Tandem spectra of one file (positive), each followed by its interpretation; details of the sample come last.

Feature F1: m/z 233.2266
55.0551 40
57.0707 29
67.0550 271 C5H7+ loss of C12H22
69.0707 73 C5H9+ loss of C12H20
71.0864 12
79.0549 194 C6H7+ loss of C11H22
81.0706 381 C6H9+ loss of C11H20
83.0862 62 C6H11+ loss of C11H18
91.0548 22
93.0705 330 C7H9+ loss of C10H20
95.0861 370 C7H11+ loss of C10H18
97.1018 43 C7H13+ loss of C10H16
107.0860 289 C8H11+ loss of C9H18
109.1016 161 C8H13+ loss of C9H16
111.1173 11
121.1016 999 C9H13+ loss of C8H16
123.1172 77 C9H15+ loss of C8H14
135.1171 652 C10H15+ loss of C7H14
137.1327 73 C10H17+ loss of C7H12
149.1327 201 C11H17+ loss of C6H12
151.1485 76 C11H19+ loss of C6H10
163.1484 64 C12H19+ loss of C5H10
165.1644 15
177.1639 47 C13H21+ loss of C4H8
191.1797 21
233.2267 868 C17H29+ precursor
Call: Ion formula C17H29+; adduct and structure open. tR 5.2 min.

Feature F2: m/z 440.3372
70.0660 43 C4H8N+
95.0862 24
98.0606 222 C5H8NO+
102.0555 88 C4H8NO2+
116.0711 272 C5H10NO2+
118.0505 83 C4H8NO3+
119.0241 24
144.0658 200 C6H10NO3+
162.0763 999 C6H12NO4+
370.2200 33
427.2575 31
440.3360 41 C25H46NO5+ precursor
Call: Ion formula C25H46NO5+; adduct and structure open. Likely class: Carboxylic acids and derivatives. tR 5.2 min.

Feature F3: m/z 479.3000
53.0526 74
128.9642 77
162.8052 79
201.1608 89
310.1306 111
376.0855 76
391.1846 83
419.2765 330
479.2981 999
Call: Unassigned. tR 5.3 min.

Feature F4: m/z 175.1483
55.0551 26 C4H7+ loss of C9H12
56.9656 26
64.9367 15
67.0548 36 C5H7+ loss of C8H12
69.0706 21 C5H9+ loss of C8H10
71.9144 14
72.0815 29
79.0549 46 C6H7+ loss of C7H12
81.0707 161 C6H9+ loss of C7H10
83.0866 19 C6H11+ loss of C7H8
91.0548 124 C7H7+ loss of C6H12
92.9006 20
93.0706 194 C7H9+ loss of C6H10
95.0861 118 C7H11+ loss of C6H8
105.0706 133 C8H9+ loss of C5H10
107.0860 62 C8H11+ loss of C5H8
116.9862 17
119.0860 217 C9H11+ loss of C4H8
129.1022 17
133.1016 214 C10H13+ loss of C3H6
133.9295 45
147.1172 126 C11H15+ loss of C2H4
151.9403 106
169.9499 24
175.1485 999 C13H19+ precursor
Call: Ion formula C13H19+; adduct and structure open. Possibly formed in the source. tR 5.2 min.

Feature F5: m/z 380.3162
55.0551 12
58.0660 79 C3H8N+
60.0453 691 C2H6NO+
67.0550 38
69.0707 27
79.0549 10
81.0341 32
81.0706 43 C6H9+
83.0864 15
91.0547 13
93.0705 19
95.0862 50 C7H11+
97.1019 11
102.0555 999 C4H8NO2+
105.0706 13
107.0860 11
109.1014 24
121.1016 20
123.1170 13
133.1012 13
135.1172 17
159.1169 12
303.2697 27
320.2945 58
380.3164 120 C23H42NO3+ precursor
Call: Ion formula C23H42NO3+; adduct and structure open. tR 5.3 min.

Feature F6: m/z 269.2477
55.0551 321 C4H7+
57.0708 386 C4H9+
67.0550 462 C5H7+
69.0343 108
69.0707 593 C5H9+
71.0863 304 C5H11+ loss of C12H22O2
79.0550 307 C6H7+ loss of C11H26O2
81.0706 838 C6H9+ loss of C11H24O2
83.0499 126 C5H7O+ loss of C12H26O
83.0863 502 C6H11+ loss of C11H22O2
85.1019 166 C6H13+ loss of C11H20O2
87.0448 642
93.0706 455 C7H9+ loss of C10H24O2
95.0862 994 C7H11+ loss of C10H22O2
97.0654 233 C6H9O+ loss of C11H24O
97.1018 416 C7H13+ loss of C10H20O2
101.0603 207
107.0861 390 C8H11+ loss of C9H22O2
109.1017 503 C8H13+ loss of C9H20O2
111.1173 175 C8H15+ loss of C9H18O2
121.1016 772 C9H13+ loss of C8H20O2
123.1172 194 C9H15+ loss of C8H18O2
135.1171 610 C10H15+ loss of C7H18O2
149.1328 259
163.1484 108
233.2268 227 C17H29+ loss of 2 H2O
251.2374 296 C17H31O+ loss of H2O
269.2480 999 C17H33O2+ precursor
Call: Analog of FA 16:1; mass difference +14.0157, +CH2. Likely C17H32O2, observed as [M+H]+. Most simply one more CH2 (methylated form or homolog), position undetermined. The link is tentative. tR 5.2 min.

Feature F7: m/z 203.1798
55.0550 28 C4H7+ loss of C11H16
57.0706 26 C4H9+ loss of C11H14
67.0550 42 C5H7+ loss of C10H16
69.0707 44 C5H9+ loss of C10H14
79.0551 37 C6H7+ loss of C9H16
81.0706 150 C6H9+ loss of C9H14
91.0552 58 C7H7+ loss of C8H16
93.0702 70 C7H9+ loss of C8H14
95.0861 294 C7H11+ loss of C8H12
98.9761 39
105.0704 236 C8H9+ loss of C7H14
107.0860 129 C8H11+ loss of C7H12
109.1016 219 C8H13+ loss of C7H10
111.9692 80
112.9676 38
119.0859 164 C9H11+ loss of C6H12
121.1016 101 C9H13+ loss of C6H10
123.1170 67 C9H15+ loss of C6H8
133.1017 242 C10H13+ loss of C5H10
135.1169 48 C10H15+ loss of C5H8
147.1169 395 C11H15+ loss of C4H8
159.1175 33 C12H15+ loss of C3H8
161.1327 184 C12H17+ loss of C3H6
175.1487 102 C13H19+ loss of C2H4
185.1326 38
203.1798 999 C15H23+ precursor
Call: Ion formula C15H23+; adduct and structure open. tR 5.3 min.

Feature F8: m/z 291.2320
55.0552 129 C4H7+
67.0551 781 C5H7+
69.0706 133 C5H9+
71.0499 70 C4H7O+
79.0550 500 C6H7+
81.0341 70 C5H5O+
81.0706 999 C6H9+
83.0863 115 C6H11+
91.0549 267 C7H7+
93.0705 587 C7H9+ loss of C12H22O2
95.0499 76 C6H7O+ loss of C13H24O
95.0862 773 C7H11+ loss of C12H20O2
105.0704 187 C8H9+ loss of C11H22O2
107.0860 459 C8H11+ loss of C11H20O2
109.1017 369 C8H13+ loss of C11H18O2
119.0861 152 C9H11+ loss of C10H20O2
121.1017 347 C9H13+ loss of C10H18O2
123.0809 67 C8H11O+ loss of C11H20O
123.1171 83 C9H15+ loss of C10H16O2
133.1014 134 C10H13+ loss of C9H18O2
135.1169 252 C10H15+ loss of C9H16O2
145.1018 75 C11H13+ loss of C8H18O2
147.1172 96 C11H15+ loss of C8H16O2
149.1327 168 C11H17+ loss of C8H14O2
165.0916 123 C10H13O2+ loss of C9H18
249.2222 76 C17H29O+ loss of C2H2O
273.2219 79 C19H29O+ loss of H2O
291.2316 550 C19H31O2+ precursor
Call: Ion formula C19H31O2+; adduct and structure open. tR 5.2 min.

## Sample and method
Organism: Homo sapiens
Mass spectrometer: Q Exactive
Sample: treatment: anti-inflammatory diet; clinical group: rheumatoid arthritis; time: visit T3; method: C18 reverse phase, ESI positive, Q Exactive; material: feces; extract: methanol-water (1:1)
Title: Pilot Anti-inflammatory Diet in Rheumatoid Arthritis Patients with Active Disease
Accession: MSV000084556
